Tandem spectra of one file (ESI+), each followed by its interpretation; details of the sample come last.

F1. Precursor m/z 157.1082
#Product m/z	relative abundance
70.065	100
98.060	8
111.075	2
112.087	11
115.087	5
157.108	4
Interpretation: Ion formula C6H13N4O+; adduct and structure open. Likely class: Carboxylic acids and derivatives. Estimated probability 1.00. Observed at 778 s. Energy setting: 50.
Possible structures (probability): 0.30 Arginine, NC(N)=NCCCC(N)C(=O)O as [M+H-H2O]+; 0.08 1-carbamimidoylpyrrolidine-2-carboxamide, N=C(N)N1CCCC1C(N)=O as [M+H]+; 0.06 2-(2-oxopiperidin-3-yl)guanidine, NC(N)=NC1CCCNC1=O as [M+H]+; 0.05 3-amino-2-oxopiperidine-1-carboximidamide, N=C(N)N1CCCC(N)C1=O as [M+H]+; 0.51 something else
Assigned peaks: 70.065: C4H8N+; 98.060: C5H8NO+; 112.087: C5H10N3+; 115.087: C5H11N2O+; 157.108: precursor

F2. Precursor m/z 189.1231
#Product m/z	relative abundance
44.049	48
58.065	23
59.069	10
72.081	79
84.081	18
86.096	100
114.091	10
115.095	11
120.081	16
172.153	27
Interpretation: Ion C8H17N2O3+, likely [M+H]+ of C8H16N2O3; structure open. Likely class: Carboxylic acids and derivatives. Estimated probability 0.89. Observed at 778 s. Energy setting: 50.
Assigned peaks: 44.049: C2H6N+; 58.065: C3H8N+; 72.081: C4H10N+; 84.081: C5H10N+; 86.096: C5H12N+; 114.091: C6H12NO+

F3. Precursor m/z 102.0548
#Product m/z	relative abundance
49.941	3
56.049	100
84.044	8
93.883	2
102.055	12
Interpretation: Ion formula C4H8NO2+; adduct and structure open. Likely class: Carboxylic acids and derivatives. Possibly formed in the source. Estimated probability 1.00. Observed at 778 s. Energy setting: 50.
Assigned peaks: 56.049: C3H6N+; 84.044: C4H6NO+; 102.055: precursor

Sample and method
Instrument: Thermo Orbitrap Exploris 240
Run type: pooled QC
This injection: material: Bacterial cells
Study: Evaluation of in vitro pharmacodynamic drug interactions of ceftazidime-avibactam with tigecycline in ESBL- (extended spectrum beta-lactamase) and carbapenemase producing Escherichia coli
